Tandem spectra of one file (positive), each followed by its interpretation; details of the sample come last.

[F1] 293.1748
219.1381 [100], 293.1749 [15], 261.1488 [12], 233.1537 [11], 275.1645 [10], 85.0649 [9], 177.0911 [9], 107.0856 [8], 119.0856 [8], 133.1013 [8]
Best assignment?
Ion formula C17H25O4+; adduct and structure open. Confidence 1.00. RT 9.4 min.
Fragment ions: 85.0649 C5H9O+; 107.0856 C8H11+; 119.0856 C9H11+; 133.1013 C10H13+; 177.0911 C11H13O2+; 219.1381 C14H19O2+ (C3H6O2 lost); 233.1537 C15H21O2+ (C2H4O2 lost); 261.1488 C16H21O3+ (CH4O lost); 275.1645 C17H23O3+ (H2O lost); 293.1749 C17H25O4+ precursor

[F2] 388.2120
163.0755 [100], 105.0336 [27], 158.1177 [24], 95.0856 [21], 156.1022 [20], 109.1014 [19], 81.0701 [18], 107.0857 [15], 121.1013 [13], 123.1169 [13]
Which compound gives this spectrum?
Tentative composition C22H30NO5+. Confidence 0.84. RT 10.5 min.
Fragment ions: 81.0701 C6H9+; 95.0856 C7H11+; 105.0336 C7H5O+; 107.0857 C8H11+; 109.1014 C8H13+; 121.1013 C9H13+; 123.1169 C9H15+; 156.1022 C8H14NO2+; 158.1177 C8H16NO2+; 163.0755 C10H11O2+

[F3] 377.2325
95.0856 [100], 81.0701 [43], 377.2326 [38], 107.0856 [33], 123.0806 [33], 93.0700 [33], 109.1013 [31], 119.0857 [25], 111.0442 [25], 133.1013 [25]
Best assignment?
Ion formula C22H33O5+; adduct and structure open. Confidence 1.00. RT 10.3 min.
Fragment ions: 81.0701 C6H9+; 93.0700 C7H9+; 95.0856 C7H11+; 107.0856 C8H11+; 109.1013 C8H13+; 111.0442 C6H7O2+; 119.0857 C9H11+; 123.0806 C8H11O+; 133.1013 C10H13+; 377.2326 C22H33O5+ precursor

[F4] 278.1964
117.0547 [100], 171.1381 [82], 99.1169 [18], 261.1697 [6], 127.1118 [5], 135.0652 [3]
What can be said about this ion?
Ion C13H28NO5+, likely [M+NH4]+ of C13H24O5; structure open. Confidence 0.98. RT 10.0 min.
Fragment ions: 99.1169 C7H15+; 117.0547 C5H9O3+; 127.1118 C8H15O+; 171.1381 C10H19O2+; 261.1697 C13H25O5+ (NH3 lost)

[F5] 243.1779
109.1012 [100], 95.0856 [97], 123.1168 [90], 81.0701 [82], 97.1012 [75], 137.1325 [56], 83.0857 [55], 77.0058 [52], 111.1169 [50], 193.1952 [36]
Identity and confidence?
No annotation. RT 9.8 min.

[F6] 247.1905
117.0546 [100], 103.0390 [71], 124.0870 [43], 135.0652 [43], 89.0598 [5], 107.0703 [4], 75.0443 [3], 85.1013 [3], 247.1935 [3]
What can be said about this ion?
Ion C13H27O4+, likely [M+H]+ of C13H26O4; structure open. Confidence 0.93. RT 10.5 min.
Fragment ions: 89.0598 C4H9O2+; 103.0390 C4H7O3+; 117.0546 C5H9O3+; 135.0652 C5H11O4+; 247.1935 C13H27O4+ precursor

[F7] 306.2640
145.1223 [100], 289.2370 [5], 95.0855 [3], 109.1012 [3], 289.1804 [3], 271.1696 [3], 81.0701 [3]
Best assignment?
Tentative composition C16H36NO4+. Confidence 0.78. RT 9.5 min.
Fragment ions: 145.1223 C8H17O2+; 289.2370 C16H33O4+ (NH3 lost)

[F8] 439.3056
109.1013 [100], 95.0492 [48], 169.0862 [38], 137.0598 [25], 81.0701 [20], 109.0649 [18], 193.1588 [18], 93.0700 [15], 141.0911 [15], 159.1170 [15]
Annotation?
Ion formula C25H43O6+; adduct and structure open. Confidence 0.99. RT 10.4 min.
Fragment ions: 81.0701 C6H9+; 93.0700 C7H9+; 95.0492 C6H7O+; 109.0649 C7H9O+; 109.1013 C8H13+; 137.0598 C8H9O2+; 141.0911 C8H13O2+; 159.1170 C12H15+; 169.0862 C9H13O3+; 193.1588 C13H21O+

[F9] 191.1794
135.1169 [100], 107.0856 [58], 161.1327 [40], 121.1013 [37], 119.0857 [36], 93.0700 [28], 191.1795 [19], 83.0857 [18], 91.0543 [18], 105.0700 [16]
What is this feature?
Ion formula C14H23+; adduct and structure open. Possibly formed in the source. Confidence 1.00. RT 9.7 min.
Fragment ions: 83.0857 C6H11+; 91.0543 C7H7+; 93.0700 C7H9+ (C7H14 lost); 105.0700 C8H9+ (C6H14 lost); 107.0856 C8H11+ (C6H12 lost); 119.0857 C9H11+ (C5H12 lost); 121.1013 C9H13+ (C5H10 lost); 135.1169 C10H15+ (C4H8 lost); 161.1327 C12H17+ (C2H6 lost); 191.1795 C14H23+ precursor

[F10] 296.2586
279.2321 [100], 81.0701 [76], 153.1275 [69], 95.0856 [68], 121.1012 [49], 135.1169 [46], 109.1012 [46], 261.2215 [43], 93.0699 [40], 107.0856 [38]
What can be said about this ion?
Ion formula C18H34NO2+; adduct and structure open. Confidence 1.00. RT 10.4 min.
Fragment ions: 81.0701 C6H9+; 93.0699 C7H9+; 95.0856 C7H11+; 107.0856 C8H11+; 109.1012 C8H13+; 121.1012 C9H13+; 135.1169 C10H15+; 153.1275 C10H17O+; 261.2215 C18H29O+ (H2O + NH3 lost); 279.2321 C18H31O2+ (NH3 lost)

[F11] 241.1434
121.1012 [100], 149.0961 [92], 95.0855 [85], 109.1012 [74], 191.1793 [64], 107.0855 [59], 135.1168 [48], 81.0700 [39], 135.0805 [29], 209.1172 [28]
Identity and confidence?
Ion C13H21O4+, likely [M+H]+ of C13H20O4; structure open. Confidence 0.91. RT 9.5 min.
Fragment ions: 81.0700 C6H9+; 95.0855 C7H11+; 107.0855 C8H11+; 109.1012 C8H13+; 121.1012 C9H13+; 135.0805 C9H11O+; 135.1168 C10H15+; 149.0961 C10H13O+ (C3H8O3 lost); 209.1172 C12H17O3+ (CH4O lost)

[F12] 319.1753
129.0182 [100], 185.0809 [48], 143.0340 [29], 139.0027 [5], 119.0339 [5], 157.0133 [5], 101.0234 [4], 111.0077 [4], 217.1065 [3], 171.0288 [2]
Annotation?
Ion C15H27O7+, likely [M+H]+ of C15H26O7; structure open. Likely class: Carboxylic acids and derivatives. Confidence 1.00. RT 9.9 min.
Fragment ions: 101.0234 C4H5O3+; 119.0339 C4H7O4+; 129.0182 C5H5O4+; 143.0340 C6H7O4+; 157.0133 C6H5O5+; 185.0809 C9H13O4+
Chance of each structure for C15H26O7 [M+H]+: CCCCOC(=O)CC(O)(CC(=O)OCCCC)C(=O)OC (in silico) (12%); CCCCOC(=O)CC(O)(CC(=O)OC)C(=O)OCCCC (in silico) (7%); CCCCOC(CC(=O)OC)(CC(=O)OCCC)C(=O)OC (3%); something else (78%)

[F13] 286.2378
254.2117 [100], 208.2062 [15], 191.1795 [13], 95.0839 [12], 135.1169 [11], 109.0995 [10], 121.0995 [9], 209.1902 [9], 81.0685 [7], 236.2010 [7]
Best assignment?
Ion C16H32NO3+, likely [M+H]+ of C16H31NO3; structure open. Confidence 0.98. RT 10.0 min.
Fragment ions: 135.1169 C10H15+; 191.1795 C14H23+ (C2H9NO3 lost); 208.2062 C14H26N+ (C2H6O3 lost); 209.1902 C14H25O+ (C2H7NO2 lost); 236.2010 C15H26NO+ (CH6O2 lost); 254.2117 C15H28NO2+ (CH4O lost)

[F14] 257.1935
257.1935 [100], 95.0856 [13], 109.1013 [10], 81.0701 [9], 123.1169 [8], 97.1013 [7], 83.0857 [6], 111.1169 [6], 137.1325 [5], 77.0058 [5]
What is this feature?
Ion formula C15H29OS+; adduct and structure open. Confidence 0.95. RT 10.2 min.
Fragment ions: 77.0058 C2H5OS+; 81.0701 C6H9+; 83.0857 C6H11+; 95.0856 C7H11+; 97.1013 C7H13+; 109.1013 C8H13+; 111.1169 C8H15+; 123.1169 C9H15+; 137.1325 C10H17+; 257.1935 C15H29OS+ precursor

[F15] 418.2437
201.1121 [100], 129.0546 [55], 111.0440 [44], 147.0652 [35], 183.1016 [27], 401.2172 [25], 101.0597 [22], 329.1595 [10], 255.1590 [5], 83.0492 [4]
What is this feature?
[M+NH4]+ of C20H32O8. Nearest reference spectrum (AA-BD)2 cylic, O=C1CCCCC(=O)OCCCCOC(=O)CCCCC(=O)OCCCCO1; the fit is partial, so an isomer is as likely. RT 9.6 min.
Fragment ions: 83.0492 C5H7O+; 101.0597 C5H9O2+; 111.0440 C6H7O2+; 129.0546 C6H9O3+; 147.0652 C6H11O4+; 183.1016 C10H15O3+; 201.1121 C10H17O4+; 255.1590 C14H23O4+; 401.2172 C20H33O8+ (NH3 lost)

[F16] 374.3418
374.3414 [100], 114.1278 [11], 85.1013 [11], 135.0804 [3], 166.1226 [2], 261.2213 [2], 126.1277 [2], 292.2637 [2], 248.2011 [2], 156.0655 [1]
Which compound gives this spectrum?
Ion C25H44NO+, likely [M+H]+ of C25H43NO; structure open. Likely class: Benzene and substituted derivatives. Confidence 0.94. RT 9.8 min.
Fragment ions: 85.1013 C6H13+; 114.1278 C7H16N+; 126.1277 C8H16N+; 135.0804 C9H11O+; 166.1226 C10H16NO+; 248.2011 C16H26NO+; 261.2213 C18H29O+; 292.2637 C19H34NO+ (C6H10 lost); 374.3414 C25H44NO+ precursor

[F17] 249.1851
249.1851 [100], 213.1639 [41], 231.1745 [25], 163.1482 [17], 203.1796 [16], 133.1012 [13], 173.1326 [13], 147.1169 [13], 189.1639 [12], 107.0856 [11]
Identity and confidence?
Ion C16H25O2+, likely [M+H]+ of C16H24O2; structure open. Confidence 0.77. RT 10.0 min.
Fragment ions: 107.0856 C8H11+; 133.1012 C10H13+; 147.1169 C11H15+; 163.1482 C12H19+ (C4H6O2 lost); 173.1326 C13H17+ (C3H8O2 lost); 189.1639 C14H21+ (C2H4O2 lost); 203.1796 C15H23+ (CH2O2 lost); 213.1639 C16H21+ (2 H2O lost); 231.1745 C16H23O+ (H2O lost); 249.1851 C16H25O2+ precursor

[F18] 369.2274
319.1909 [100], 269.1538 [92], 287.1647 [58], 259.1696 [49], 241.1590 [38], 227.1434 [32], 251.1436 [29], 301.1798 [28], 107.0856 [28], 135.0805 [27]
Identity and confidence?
Ion C20H33O6+, likely [M+H]+ of C20H32O6; structure open. Confidence 0.95. RT 9.7 min.
Fragment ions: 107.0856 C8H11+; 135.0805 C9H11O+; 241.1590 C17H21O+; 251.1436 C18H19O+; 259.1696 C17H23O2+; 269.1538 C18H21O2+; 287.1647 C18H23O3+ (C2H10O3 lost); 301.1798 C19H25O3+ (CH8O3 lost); 319.1909 C19H27O4+ (CH6O2 lost)

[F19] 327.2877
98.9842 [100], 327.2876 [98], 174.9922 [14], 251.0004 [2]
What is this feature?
No confident match or formula. RT 9.5 min.

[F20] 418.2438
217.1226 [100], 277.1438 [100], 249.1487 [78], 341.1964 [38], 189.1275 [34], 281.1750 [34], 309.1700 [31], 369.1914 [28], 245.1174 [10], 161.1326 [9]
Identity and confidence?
Ion C20H36NO8+, likely [M+NH4]+ of C20H32O8; structure open. Confidence 0.96. RT 10.0 min.
Fragment ions: 161.1326 C12H17+; 189.1275 C13H17O+; 217.1226 C14H17O2+; 281.1750 C16H25O4+; 309.1700 C17H25O5+; 341.1964 C18H29O6+ (C2H7NO2 lost); 369.1914 C19H29O7+ (CH7NO lost)

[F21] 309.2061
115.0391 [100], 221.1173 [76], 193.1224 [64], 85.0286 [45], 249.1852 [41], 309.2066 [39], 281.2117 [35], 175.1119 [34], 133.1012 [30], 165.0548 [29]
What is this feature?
Ion formula C18H29O4+; adduct and structure open. Confidence 1.00. RT 10.4 min.
Fragment ions: 85.0286 C4H5O2+; 115.0391 C5H7O3+; 133.1012 C10H13+; 165.0548 C9H9O3+; 175.1119 C12H15O+; 193.1224 C12H17O2+; 221.1173 C13H17O3+ (C5H12O lost); 249.1852 C16H25O2+ (C2H4O2 lost); 281.2117 C17H29O3+ (CO lost); 309.2066 C18H29O4+ precursor

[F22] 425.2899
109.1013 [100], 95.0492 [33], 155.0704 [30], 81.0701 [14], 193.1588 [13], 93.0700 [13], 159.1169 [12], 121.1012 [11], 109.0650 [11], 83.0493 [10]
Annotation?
Ion formula C24H41O6+; adduct and structure open. Confidence 1.00. RT 9.7 min.
Fragment ions: 81.0701 C6H9+; 83.0493 C5H7O+; 93.0700 C7H9+; 95.0492 C6H7O+; 109.0650 C7H9O+; 109.1013 C8H13+; 121.1012 C9H13+; 155.0704 C8H11O3+; 159.1169 C12H15+; 193.1588 C13H21O+

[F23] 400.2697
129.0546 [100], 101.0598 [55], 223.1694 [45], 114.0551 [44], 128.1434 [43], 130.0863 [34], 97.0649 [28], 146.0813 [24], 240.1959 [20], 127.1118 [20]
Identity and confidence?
Ion formula C21H38NO6+; adduct and structure open. Confidence 0.95. RT 9.8 min.
Fragment ions: 97.0649 C6H9O+; 101.0598 C5H9O2+; 127.1118 C8H15O+; 129.0546 C6H9O3+; 223.1694 C14H23O2+; 240.1959 C14H26NO2+

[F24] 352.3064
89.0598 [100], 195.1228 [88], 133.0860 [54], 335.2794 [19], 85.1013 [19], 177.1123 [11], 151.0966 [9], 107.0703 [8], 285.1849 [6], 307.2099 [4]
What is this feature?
Ion C18H42NO5+, likely [M+NH4]+ of C18H38O5; structure open. Likely class: Organooxygen compounds. Confidence 0.98. RT 10.4 min.
Fragment ions: 85.1013 C6H13+; 107.0703 C4H11O3+; 151.0966 C6H15O4+; 195.1228 C8H19O5+; 335.2794 C18H39O5+ (NH3 lost)
Chance of each structure for C18H38O5 [M+NH4]+: 2-[2-[2-(2-decoxyethoxy)ethoxy]ethoxy]ethanol, CCCCCCCCCCOCCOCCOCCOCCO (37%); 2-[2-[2-[2-(8-methylnonoxy)ethoxy]ethoxy]ethoxy]ethanol, CC(C)CCCCCCCOCCOCCOCCOCCO (5%); something else (58%)

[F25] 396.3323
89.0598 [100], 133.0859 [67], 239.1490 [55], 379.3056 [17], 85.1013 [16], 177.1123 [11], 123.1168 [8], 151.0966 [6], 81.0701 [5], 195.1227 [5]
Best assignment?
Ion C20H46NO6+, likely [M+NH4]+ of C20H42O6; structure open. Likely class: Organooxygen compounds. Confidence 0.95. RT 10.4 min.
Fragment ions: 81.0701 C6H9+; 85.1013 C6H13+; 89.0598 C4H9O2+; 123.1168 C9H15+; 133.0859 C6H13O3+; 151.0966 C6H15O4+; 177.1123 C8H17O4+; 195.1227 C8H19O5+; 239.1490 C10H23O6+; 379.3056 C20H43O6+ (NH3 lost)
Chance of each structure for C20H42O6 [M+NH4]+: 2-[2-[2-[2-(2-decoxyethoxy)ethoxy]ethoxy]ethoxy]ethanol, CCCCCCCCCCOCCOCCOCCOCCOCCO (52%); CCCCC(C)CCCCOCCOCCOCCOCCOCCO (6%); CCCCCCC(C)CCOCCOCCOCCOCCOCCO (5%); CC(C)CCCCCCCOCCOCCOCCOCCOCCO (4%); CCCCCC(C)CCCOCCOCCOCCOCCOCCO (4%); something else (29%)

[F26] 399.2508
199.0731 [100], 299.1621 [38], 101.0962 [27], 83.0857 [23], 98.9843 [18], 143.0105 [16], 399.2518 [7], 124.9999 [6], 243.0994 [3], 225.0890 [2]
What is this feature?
C18H39O7P, seen as [M+H]+. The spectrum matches Tri(butoxyethyl)phosphate, CCCCOCCOP(=O)(OCCOCCCC)OCCOCCCC (MSI level 2). (Organic phosphoric acids and derivatives). RT 10.5 min.
Fragment ions: 83.0857 C6H11+; 98.9843 H4O4P+; 101.0962 C6H13O+ (*CCOCCCC); 124.9999 C2H6O4P+; 143.0105 C2H8O5P+; 199.0731 C6H16O5P+; 225.0890 C8H18O5P+; 243.0994 C8H20O6P+; 299.1621 C12H28O6P+ (*OP(=O)(OCCOCCCC)OCCOCCCC); 399.2518 C18H40O7P+ precursor

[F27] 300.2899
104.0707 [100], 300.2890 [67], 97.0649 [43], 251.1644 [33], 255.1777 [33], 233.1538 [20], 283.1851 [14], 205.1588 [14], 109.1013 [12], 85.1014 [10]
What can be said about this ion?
Ion formula C18H38NO2+; adduct and structure open. Confidence 0.99. RT 9.9 min.
Fragment ions: 85.1014 C6H13+; 97.0649 C6H9O+; 104.0707 C4H10NO2+; 109.1013 C8H13+; 300.2890 C18H38NO2+ precursor

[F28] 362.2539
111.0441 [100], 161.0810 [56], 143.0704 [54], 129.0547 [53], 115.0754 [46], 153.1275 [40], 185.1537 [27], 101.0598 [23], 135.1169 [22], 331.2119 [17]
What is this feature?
Ion formula C18H36NO6+; adduct and structure open. Likely class: Fatty Acyls. Confidence 1.00. RT 10.5 min.
Fragment ions: 101.0598 C5H9O2+; 111.0441 C6H7O2+; 115.0754 C6H11O2+; 129.0547 C6H9O3+; 135.1169 C10H15+; 143.0704 C7H11O3+; 153.1275 C10H17O+; 161.0810 C7H13O4+; 185.1537 C11H21O2+; 331.2119 C17H31O6+ (CH5N lost)

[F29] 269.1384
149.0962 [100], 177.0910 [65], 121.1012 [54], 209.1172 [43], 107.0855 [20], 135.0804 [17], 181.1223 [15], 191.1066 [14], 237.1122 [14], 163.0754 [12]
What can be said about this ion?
Ion formula C14H21O5+; adduct and structure open. Confidence 1.00. RT 9.5 min.
Fragment ions: 107.0855 C8H11+; 121.1012 C9H13+; 135.0804 C9H11O+; 149.0962 C10H13O+; 163.0754 C10H11O2+; 177.0910 C11H13O2+ (C3H8O3 lost); 181.1223 C11H17O2+ (C3H4O3 lost); 191.1066 C12H15O2+ (C2H6O3 lost); 209.1172 C12H17O3+ (C2H4O2 lost); 237.1122 C13H17O4+ (CH4O lost)

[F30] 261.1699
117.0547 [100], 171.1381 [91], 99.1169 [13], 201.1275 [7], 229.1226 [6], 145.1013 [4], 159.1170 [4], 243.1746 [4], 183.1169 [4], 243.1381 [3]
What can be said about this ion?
Ion C13H25O5+, likely [M+H]+ of C13H24O5; structure open. Confidence 1.00. RT 10.0 min.
Fragment ions: 99.1169 C7H15+; 117.0547 C5H9O3+; 145.1013 C11H13+; 171.1381 C10H19O2+ (C3H6O3 lost)

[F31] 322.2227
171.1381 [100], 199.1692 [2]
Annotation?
Ion C15H32NO6+, likely [M+NH4]+ of C15H28O6; structure open. Confidence 0.99. RT 10.0 min.
Fragment ions: 171.1381 C10H19O2+
Chance of each structure for C15H28O6 [M+NH4]+: 3-[2-(2-octanoyloxyethoxy)ethoxy]propanoic acid, CCCCCCCC(=O)OCCOCCOCCC(=O)O (9%); 2-[2-(2-methoxy-2-oxoethoxy)ethoxy]ethyl octanoate, CCCCCCCC(=O)OCCOCCOCC(=O)OC (5%); something else (86%)

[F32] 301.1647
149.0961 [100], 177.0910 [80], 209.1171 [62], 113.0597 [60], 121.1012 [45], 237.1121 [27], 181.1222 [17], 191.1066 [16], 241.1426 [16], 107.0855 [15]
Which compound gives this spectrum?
Ion C15H25O6+, likely [M+H]+ of C15H24O6; structure open. Confidence 0.96. RT 9.5 min.
Fragment ions: 107.0855 C8H11+; 113.0597 C6H9O2+; 121.1012 C9H13+; 149.0961 C10H13O+; 181.1222 C11H17O2+; 191.1066 C12H15O2+; 209.1171 C12H17O3+ (C3H8O3 lost); 237.1121 C13H17O4+ (C2H8O2 lost)

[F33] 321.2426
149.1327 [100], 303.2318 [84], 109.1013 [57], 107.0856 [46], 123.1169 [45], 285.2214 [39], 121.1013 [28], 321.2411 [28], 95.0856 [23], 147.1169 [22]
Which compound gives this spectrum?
Ion formula C20H33O3+; adduct and structure open. Likely class: Prenol lipids. Confidence 1.00. RT 10.3 min.
Fragment ions: 95.0856 C7H11+; 107.0856 C8H11+; 109.1013 C8H13+; 121.1013 C9H13+; 123.1169 C9H15+; 147.1169 C11H15+; 149.1327 C11H17+; 285.2214 C20H29O+ (2 H2O lost); 303.2318 C20H31O2+ (H2O lost); 321.2411 C20H33O3+ precursor

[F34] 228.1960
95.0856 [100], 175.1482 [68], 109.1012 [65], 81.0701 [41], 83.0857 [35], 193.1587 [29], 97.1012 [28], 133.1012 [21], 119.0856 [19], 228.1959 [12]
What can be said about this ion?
Ion formula C13H26NO2+; adduct and structure open. Likely class: Fatty Acyls. Confidence 1.00. RT 9.4 min.
Fragment ions: 81.0701 C6H9+; 83.0857 C6H11+; 95.0856 C7H11+; 97.1012 C7H13+; 109.1012 C8H13+; 119.0856 C9H11+; 133.1012 C10H13+ (C3H13NO2 lost); 175.1482 C13H19+ (2 H2O + NH3 lost); 193.1587 C13H21O+ (H2O + NH3 lost); 228.1959 C13H26NO2+ precursor

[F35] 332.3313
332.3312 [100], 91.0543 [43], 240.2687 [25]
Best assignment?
Ion formula C23H42N+; adduct and structure open. Likely class: Benzene and substituted derivatives. Confidence 1.00. RT 10.1 min.
Fragment ions: 91.0543 C7H7+; 240.2687 C16H34N+ (C7H8 lost); 332.3312 C23H42N+ precursor

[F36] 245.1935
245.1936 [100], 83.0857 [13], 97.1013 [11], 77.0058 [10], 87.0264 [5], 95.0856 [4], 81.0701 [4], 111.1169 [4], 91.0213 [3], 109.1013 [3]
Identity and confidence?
Ion C14H29OS+, likely [M+H]+ of C14H28OS; structure open. Confidence 0.90. RT 10.4 min.
Fragment ions: 77.0058 C2H5OS+; 81.0701 C6H9+; 83.0857 C6H11+; 87.0264 C4H7S+; 91.0213 C3H7OS+; 95.0856 C7H11+; 97.1013 C7H13+; 109.1013 C8H13+; 111.1169 C8H15+; 245.1936 C14H29OS+ precursor

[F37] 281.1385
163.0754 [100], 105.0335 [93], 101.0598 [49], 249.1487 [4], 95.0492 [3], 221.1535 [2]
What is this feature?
Ion C15H21O5+, likely [M+H]+ of C15H20O5; structure open. Likely class: Benzene and substituted derivatives. Confidence 0.98. RT 9.7 min.
Fragment ions: 101.0598 C5H9O2+; 105.0335 C7H5O+; 163.0754 C10H11O2+

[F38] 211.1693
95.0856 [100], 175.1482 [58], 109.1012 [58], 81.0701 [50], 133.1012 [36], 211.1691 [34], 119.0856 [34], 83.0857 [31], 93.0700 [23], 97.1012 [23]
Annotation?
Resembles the [M+H-H2O]+ spectrum of 3-hydroxylauric acid (CCCCCCCCCC(O)CC(=O)O, m/z 199.1693); the precursor differs by +C. Ion formula C13H23O2+. The link is tentative. RT 9.4 min.
Fragment ions: 81.0701 C6H9+; 83.0857 C6H11+; 93.0700 C7H9+; 95.0856 C7H11+; 97.1012 C7H13+; 109.1012 C8H13+; 133.1012 C10H13+ (C3H10O2 lost); 175.1482 C13H19+ (2 H2O lost); 211.1691 C13H23O2+ precursor

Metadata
Source given for the study: environmental samples
Instrument: Q Exactive
Study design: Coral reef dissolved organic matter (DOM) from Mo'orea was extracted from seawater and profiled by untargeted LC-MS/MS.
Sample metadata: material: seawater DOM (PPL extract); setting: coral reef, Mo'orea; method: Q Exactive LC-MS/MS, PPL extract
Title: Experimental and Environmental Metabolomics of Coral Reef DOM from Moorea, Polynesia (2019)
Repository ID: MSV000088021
